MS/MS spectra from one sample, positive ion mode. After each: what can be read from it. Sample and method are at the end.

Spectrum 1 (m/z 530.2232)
315.1225 : 450
303.1219 : 1760
271.0958 : 660 [C16H15O4+]
243.1013 : 460 [C15H15O3+]
211.0751 : 650 [C14H11O2+]
183.0799 : 520 [C13H11O+]
167.0699 : 9932 [C9H11O3+]
137.0595 : 10000 [C8H9O2+]
123.0441 : 460 [C7H7O2+]
85.0288 : 500 [C4H5O2+]
Call: C24H36NO12+; most likely C24H32O12 as [M+NH4]+. No structure assigned. Energy setting: 27.5.

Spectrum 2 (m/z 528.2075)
343.1015 : 540 [C15H19O9+ loss of C9H15NO3]
199.0598 : 470 [C9H11O5+]
181.0492 : 10000 [C9H9O4+]
171.0649 : 530 [C8H11O4+]
151.0386 : 460 [C8H7O3+]
140.0468 : 720
97.0650 : 480 [C6H9O+]
85.0289 : 850 [C4H5O2+]
81.0340 : 650 [C5H5O+]
69.0341 : 450 [C4H5O+]
Call: C24H34NO12+; most likely C24H30O12 as [M+NH4]+. No structure assigned. Class: Tannins. Energy setting: 27.5.

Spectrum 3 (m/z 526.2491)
197.1169 : 4729 [C11H17O3+]
179.1063 : 3879 [C11H15O2+]
161.0957 : 620 [C11H13O+]
137.0953 : 400 [C9H13O+]
137.0595 : 10000 [C8H9O2+]
125.0597 : 680 [C7H9O2+]
109.0650 : 600 [C7H9O+]
97.0287 : 400 [C5H5O2+]
81.0704 : 820 [C6H9+]
69.0341 : 620 [C4H5O+]
Call: C22H40NO13+; most likely C22H36O13 as [M+NH4]+. No structure assigned. Energy setting: 27.5.

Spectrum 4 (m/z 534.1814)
355.1026 : 190
193.0492 : 190
163.0387 : 10000 [C9H7O3+]
145.0282 : 1400 [C9H5O2+]
135.0439 : 1689 [C8H7O2+]
117.0335 : 600 [C8H5O+]
107.0493 : 160
89.0389 : 350
85.0288 : 250
69.0341 : 130
Call: C22H32NO14+; most likely C22H28O14 as [M+NH4]+. No structure assigned. Energy setting: 27.5.
Possible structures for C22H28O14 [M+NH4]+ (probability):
- O=C(C=Cc1ccc(OC2OC(CO)C(O)C(O)C2O)c(O)c1)OC1CC(O)(C(=O)O)CC(O)C1O: 0.06
- 4-O-(4-O-glucopyranosylcaffeoyl)quinic acid, O=C(C=Cc1ccc(OC2OC(CO)C(O)C(O)C2O)c(O)c1)OC1C(O)CC(O)(C(=O)O)CC1O: 0.05
- O=C(C=Cc1ccc(O)c(O)c1)OC1CC(O)(C(=O)O)CC(O)C1OC1OC(CO)C(O)C(O)C1O (in silico): 0.03
- other: 0.86

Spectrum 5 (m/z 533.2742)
371.2207 : 10000 [C23H31O4+ loss of C6H10O5]
353.2100 : 2020
175.1478 : 2600 [C13H19+]
175.0751 : 3259 [C11H11O2+]
131.0854 : 1760 [C10H11+]
119.0856 : 2020 [C9H11+]
105.0702 : 2209 [C8H9+]
91.0546 : 2710 [C7H7+]
85.0289 : 5859 [C4H5O2+]
69.0341 : 1820 [C4H5O+]
Call: C29H41O9+; most likely C29H40O9 as [M+H]+. No structure assigned. Energy setting: 27.5.

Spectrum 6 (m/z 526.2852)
329.2101 : 2891
215.1639 : 9580 [C12H23O3+]
145.1010 : 3059 [C11H13+]
137.1323 : 10000 [C10H17+]
95.0858 : 5449 [C7H11+]
85.0653 : 3860 [C5H9O+]
85.0288 : 2590 [C4H5O2+]
81.0704 : 6938 [C6H9+]
69.0342 : 2881 [C4H5O+]
67.0549 : 2681 [C5H7+]
Call: C23H44NO12+; most likely C23H40O12 as [M+NH4]+. No structure assigned. Class: Fatty Acyls. Energy setting: 27.5.

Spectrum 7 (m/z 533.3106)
371.2209 : 1840 [C23H31O4+ loss of C7H14O4]
353.2106 : 2100 [C23H29O3+ loss of C7H16O5]
335.1995 : 1510
113.0599 : 10000 [C6H9O2+]
95.0495 : 4370 [C6H7O+]
85.0653 : 3130 [C5H9O+]
81.0704 : 1541 [C6H9+]
71.0498 : 2681 [C4H7O+]
69.0341 : 1980 [C4H5O+]
67.0549 : 4170 [C5H7+]
Call: C30H45O8+; most likely C30H44O8 as [M+H]+. No structure assigned. Energy setting: 27.5.

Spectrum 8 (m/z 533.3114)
355.2262 : 2180 [C23H31O3+ loss of C7H14O5]
337.2159 : 950 [C23H29O2+ loss of C7H16O6]
153.0545 : 830 [C8H9O3+]
125.0598 : 1379 [C7H9O2+]
107.0859 : 900 [C8H11+]
105.0702 : 950 [C8H9+]
93.0703 : 830 [C7H9+]
87.0445 : 10000 [C4H7O2+]
85.0289 : 3059 [C4H5O2+]
81.0704 : 1710 [C6H9+]
Call: The ion is C30H45O8+. Energy setting: 27.5.

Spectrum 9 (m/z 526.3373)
491.2993 : 2419 [C28H43O7+ loss of H2O + NH3]
327.2522 : 4309 [C19H35O4+ loss of C9H13NO4]
147.0439 : 10000 [C9H7O2+]
119.0492 : 2180 [C8H7O+]
95.0858 : 2520 [C7H11+]
83.0860 : 1510 [C6H11+]
81.0704 : 2571 [C6H9+]
69.0705 : 2600 [C5H9+]
67.0549 : 1960 [C5H7+]
55.0550 : 1720 [C4H7+]
Call: C28H48NO8+; most likely C28H44O8 as [M+NH4]+. No structure assigned. Energy setting: 27.5.

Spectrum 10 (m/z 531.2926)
531.2919 : 10000 [C28H44NaO8+ precursor]
367.2445 : 1700 [C19H36NaO5+ loss of C9H8O3]
196.0111 : 50
187.0365 : 250 [C9H8NaO3+]
95.0856 : 60
94.9744 : 50
93.0700 : 50
92.0866 : 50
67.0549 : 50
55.0550 : 50
Call: C28H44NaO8+; most likely C28H44O8 as [M+Na]+. No structure assigned. Energy setting: 27.5.

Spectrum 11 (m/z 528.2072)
343.1016 : 540 [C15H19O9+ loss of C9H15NO3]
325.0909 : 430 [C15H17O8+]
199.0598 : 440 [C9H11O5+]
181.0492 : 10000 [C9H9O4+]
171.0649 : 660 [C8H11O4+]
140.0466 : 700
85.0289 : 700 [C4H5O2+]
81.0340 : 500 [C5H5O+]
69.0342 : 390
65.0392 : 330
Call: C24H34NO12+; most likely C24H30O12 as [M+NH4]+. No structure assigned. Class: Tannins. Energy setting: 27.5.

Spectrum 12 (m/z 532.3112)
203.1792 : 3020 [C15H23+]
147.1166 : 1530 [C11H15+]
133.1010 : 1200 [C10H13+]
121.1012 : 600 [C9H13+]
119.0856 : 10000 [C9H11+]
109.1014 : 660 [C8H13+]
105.0701 : 6519 [C8H9+]
95.0858 : 670 [C7H11+]
91.0546 : 800 [C7H7+]
81.0704 : 2300 [C6H9+]
Call: C26H46NO10+; most likely C26H42O10 as [M+NH4]+. No structure assigned. Class: Prenol lipids. Energy setting: 27.5.

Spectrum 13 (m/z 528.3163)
331.2259 : 10000 [C21H31O3+ loss of C6H15NO6]
313.2155 : 6289
295.2050 : 5322
201.1271 : 3110 [C14H17O+]
145.1010 : 2150 [C11H13+]
105.0701 : 2040 [C8H9+]
105.0338 : 1570 [C7H5O+]
95.0858 : 1630 [C7H11+]
85.0652 : 1639 [C5H9O+]
85.0289 : 3501 [C4H5O2+]
Call: C27H46NO9+; most likely C27H42O9 as [M+NH4]+. No structure assigned. Class: Steroids and steroid derivatives. Energy setting: 27.5.

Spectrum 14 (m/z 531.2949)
371.2209 : 10000 [C23H31O4+ loss of C7H12O4]
175.1478 : 2360 [C13H19+]
175.0750 : 3250 [C11H11O2+]
131.0854 : 1400 [C10H11+]
119.0856 : 1670 [C9H11+]
107.0857 : 1541 [C8H11+]
105.0701 : 1780 [C8H9+]
93.0703 : 1360 [C7H9+]
91.0546 : 1730 [C7H7+]
87.0445 : 1890 [C4H7O2+]
Call: C30H43O8+; most likely C30H42O8 as [M+H]+. No structure assigned. Energy setting: 27.5.
Possible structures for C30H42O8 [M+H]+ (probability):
- Dehydroadynerigenin digitaloside, COC1C(O)C(C)OC(OC2CCC3(C)C(CCC45OC46CC=C(C4=CC(=O)OC4)C6(C)CCC35)C2)C1O: 0.41
- Proscillaridin, CC1OC(OC2C=C3CCC4C(CCC5(C)C(c6ccc(=O)oc6)CCC45O)C3(C)CC2)C(O)C(O)C1O: 0.06
- COC1C(O)C(C)OC(OC2C=C3CCC4C(CCC5(C)C(C6=CC(=O)OC6)=CCC45O)C3(C)CC2)C1O (in silico): 0.04
- other: 0.49

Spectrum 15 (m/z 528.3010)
217.1796 : 3259 [C12H25O3+]
129.1273 : 8818 [C8H17O+]
111.1170 : 10000 [C8H15+]
97.0287 : 2340 [C5H5O2+]
89.0601 : 4661 [C4H9O2+]
87.0445 : 1801 [C4H7O2+]
85.0289 : 2280 [C4H5O2+]
69.0705 : 9692 [C5H9+]
69.0342 : 3279 [C4H5O+]
57.0707 : 2250 [C4H9+]
Call: C23H46NO12+; most likely C23H42O12 as [M+NH4]+. No structure assigned. Energy setting: 27.5.

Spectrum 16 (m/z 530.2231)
333.1324 : 490 [C18H21O6+ loss of C6H15NO6]
315.1221 : 500
303.1223 : 580 [C17H19O5+]
271.0963 : 240
211.0746 : 250
183.0800 : 250
167.0700 : 10000 [C9H11O3+]
137.0595 : 9800 [C8H9O2+]
123.0440 : 390
122.0362 : 380
Call: C24H36NO12+; most likely C24H32O12 as [M+NH4]+. No structure assigned. Energy setting: 27.5.

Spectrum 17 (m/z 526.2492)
197.1170 : 4880 [C11H17O3+]
179.1063 : 3970 [C11H15O2+]
161.0958 : 640 [C11H13O+]
137.0952 : 390
137.0595 : 10000 [C8H9O2+]
125.0596 : 820 [C7H9O2+]
109.0649 : 530 [C7H9O+]
85.0289 : 380
81.0703 : 810 [C6H9+]
69.0341 : 490 [C4H5O+]
Call: C22H40NO13+; most likely C22H36O13 as [M+NH4]+. No structure assigned. Energy setting: 27.5.

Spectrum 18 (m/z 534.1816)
193.0494 : 3550 [C10H9O4+]
181.0495 : 240
178.0259 : 560
163.0388 : 10000 [C9H7O3+]
145.0283 : 1560 [C9H5O2+]
135.0440 : 1940 [C8H7O2+]
133.0281 : 250
117.0336 : 700 [C8H5O+]
97.0289 : 260
89.0390 : 480 [C7H5+]
Call: C22H32NO14+; most likely C22H28O14 as [M+NH4]+. No structure assigned. Energy setting: 27.5.
Possible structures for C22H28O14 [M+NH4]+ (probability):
- O=C(C=Cc1ccc(OC2OC(CO)C(O)C(O)C2O)c(O)c1)OC1CC(O)(C(=O)O)CC(O)C1O: 0.06
- 4-O-(4-O-glucopyranosylcaffeoyl)quinic acid, O=C(C=Cc1ccc(OC2OC(CO)C(O)C(O)C2O)c(O)c1)OC1C(O)CC(O)(C(=O)O)CC1O: 0.05
- O=C(C=Cc1ccc(O)c(O)c1)OC1CC(O)(C(=O)O)CC(O)C1OC1OC(CO)C(O)C(O)C1O (in silico): 0.03
- other: 0.86

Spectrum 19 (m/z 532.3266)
371.2210 : 4280 [C23H31O4+ loss of C7H15NO3]
335.1996 : 1880
145.0857 : 1639 [C7H13O3+]
113.0599 : 10000 [C6H9O2+]
95.0495 : 4141 [C6H7O+]
85.0653 : 2020 [C5H9O+]
71.0498 : 1760 [C4H7O+]
69.0342 : 1970 [C4H5O+]
67.0549 : 2971 [C5H7+]
59.0499 : 900 [C3H7O+]
Call: C30H46NO7+; most likely C30H42O7 as [M+NH4]+. No structure assigned. Energy setting: 27.5.
Possible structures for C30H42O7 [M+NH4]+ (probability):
- COC1CC(OC2CCC3(C)C(CCC45OC46CC=C(C4=CC(=O)OC4)C6(C)CCC35)C2)OC(C)C1O: 0.25
- other: 0.75

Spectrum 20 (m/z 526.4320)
509.4042 : 3811 [C27H57O8+ loss of NH3]
327.2007 : 2100 [C14H31O8+ loss of C13H29N]
256.2630 : 2340 [C16H34NO+]
184.0730 : 2661 [C9H12O4+•]
133.0858 : 3911
104.1073 : 3589
89.0601 : 10000
85.1017 : 2849 [C6H13+]
71.0861 : 5830 [C5H11+]
57.0707 : 6821 [C4H9+]
Call: The ion is C27H60NO8+. Class: Organooxygen compounds. Energy setting: 27.5.

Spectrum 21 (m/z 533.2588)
221.1534 : 10000 [C14H21O2+]
187.0750 : 2090 [C12H11O2+]
167.0700 : 9331 [C9H11O3+]
137.0959 : 3650 [C9H13O+]
137.0597 : 2749 [C8H9O2+]
133.1011 : 3010 [C10H13+]
119.0856 : 2061 [C9H11+]
105.0702 : 1899 [C8H9+]
83.0497 : 2810 [C5H7O+]
69.0341 : 2500 [C4H5O+]
Call: C25H41O12+; most likely C25H40O12 as [M+H]+. No structure assigned. Energy setting: 27.5.

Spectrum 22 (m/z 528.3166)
349.2366 : 10000 [C21H33O4+ loss of C6H13NO5]
331.2260 : 6060 [C21H31O3+ loss of C6H15NO6]
313.2155 : 4690
295.2049 : 3220
173.1322 : 5298 [C13H17+]
145.1009 : 2671 [C11H13+]
131.0854 : 2581 [C10H11+]
107.0857 : 2140 [C8H11+]
85.0288 : 2581 [C4H5O2+]
81.0704 : 2140 [C6H9+]
Call: C27H46NO9+; most likely C27H42O9 as [M+NH4]+. No structure assigned. Class: Steroids and steroid derivatives. Energy setting: 27.5.

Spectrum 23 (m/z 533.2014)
353.1373 : 1830
341.1380 : 2200 [C20H21O5+ loss of C7H12O6]
187.0750 : 1689 [C12H11O2+]
175.0751 : 3630 [C11H11O2+]
167.0701 : 10000 [C9H11O3+]
107.0494 : 2430 [C7H7O+]
105.0701 : 1860 [C8H9+]
85.0289 : 2859 [C4H5O2+]
79.0548 : 1300 [C6H7+]
69.0342 : 2130 [C4H5O+]
Call: The ion is C27H33O11+. Energy setting: 27.5.

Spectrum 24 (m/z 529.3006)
367.2471 : 10000 [C21H35O5+ loss of C6H10O5]
349.2361 : 1710
331.2253 : 1420
313.2157 : 1899
295.2051 : 1639
145.1010 : 2111 [C11H13+]
119.0856 : 1360 [C9H11+]
107.0858 : 2070 [C8H11+]
105.0701 : 1770 [C8H9+]
93.0702 : 1340 [C7H9+]
Call: C27H45O10+; most likely C27H44O10 as [M+H]+. No structure assigned. Class: Steroids and steroid derivatives. Energy setting: 27.5.

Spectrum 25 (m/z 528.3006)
217.1796 : 3540 [C12H25O3+]
129.1273 : 8042 [C8H17O+]
111.1170 : 10000 [C8H15+]
97.0287 : 2061 [C5H5O2+]
89.0601 : 4561 [C4H9O2+]
85.0289 : 2571 [C4H5O2+]
73.0653 : 2130 [C4H9O+]
69.0705 : 9448 [C5H9+]
69.0341 : 3730 [C4H5O+]
57.0706 : 2130 [C4H9+]
Call: C23H46NO12+; most likely C23H42O12 as [M+NH4]+. No structure assigned. Energy setting: 27.5.

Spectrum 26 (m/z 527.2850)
509.2738 : 5542 [C27H41O9+ loss of H2O]
491.2646 : 2810 [C27H39O8+ loss of 2 H2O]
311.2000 : 5498
145.1010 : 2971 [C11H13+]
143.0853 : 3120 [C11H11+]
107.0858 : 3240 [C8H11+]
105.0701 : 2671 [C8H9+]
97.0287 : 3569 [C5H5O2+]
85.0289 : 10000 [C4H5O2+]
69.0341 : 5059 [C4H5O+]
Call: The ion is C27H43O10+. Class: Steroids and steroid derivatives. Energy setting: 27.5.

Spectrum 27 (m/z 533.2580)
209.1532 : 1490 [C13H21O2+]
191.1428 : 3411 [C13H19O+]
149.1324 : 1200 [C11H17+]
137.0959 : 6230 [C9H13O+]
135.0803 : 1190 [C9H11O+]
133.1011 : 10000 [C10H13+]
121.1013 : 1400 [C9H13+]
107.0857 : 1790 [C8H11+]
85.0289 : 810 [C4H5O2+]
81.0703 : 930 [C6H9+]
Call: The ion is C25H41O12+. Class: Fatty Acyls. Energy setting: 27.5.

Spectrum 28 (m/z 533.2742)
371.2207 : 10000 [C23H31O4+ loss of C6H10O5]
353.2100 : 2020
175.1478 : 2600 [C13H19+]
175.0751 : 3259 [C11H11O2+]
131.0854 : 1760 [C10H11+]
119.0856 : 2020 [C9H11+]
105.0702 : 2209 [C8H9+]
91.0546 : 2710 [C7H7+]
85.0289 : 5859 [C4H5O2+]
69.0341 : 1820 [C4H5O+]
Call: C29H41O9+; most likely C29H40O9 as [M+H]+. No structure assigned. Energy setting: 27.5.

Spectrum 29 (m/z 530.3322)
285.1689 : 7192 [C15H25O5+]
211.1325 : 7012 [C12H19O3+]
193.1221 : 4810 [C12H17O2+]
105.0701 : 3950 [C8H9+]
91.0546 : 5732 [C7H7+]
85.0289 : 4431 [C4H5O2+]
81.0704 : 4741 [C6H9+]
81.0340 : 10000 [C5H5O+]
79.0547 : 3989 [C6H7+]
67.0549 : 4189 [C5H7+]
Call: C27H48NO9+; most likely C27H44O9 as [M+NH4]+. No structure assigned. Energy setting: 27.5.

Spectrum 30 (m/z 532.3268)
371.2210 : 1420 [C23H31O4+ loss of C7H15NO3]
145.0857 : 2600 [C7H13O3+]
119.0857 : 1320 [C9H11+]
113.0599 : 10000 [C6H9O2+]
105.0702 : 1120 [C8H9+]
95.0495 : 3269 [C6H7O+]
85.0653 : 2240 [C5H9O+]
71.0498 : 2159 [C4H7O+]
69.0342 : 4280 [C4H5O+]
67.0549 : 3000 [C5H7+]
Call: C30H46NO7+; most likely C30H42O7 as [M+NH4]+. No structure assigned. Energy setting: 27.5.
Possible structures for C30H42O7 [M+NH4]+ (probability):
- COC1CC(OC2CCC3(C)C(CCC45OC46CC=C(C4=CC(=O)OC4)C6(C)CCC35)C2)OC(C)C1O: 0.25
- other: 0.75

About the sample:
Species named by the depositors: Crataegus pinnatifida
Acquired on: Q Exactive
Title: Reference metabolome of Crataegus pinnatifida, several tissues, redundant spectra removed
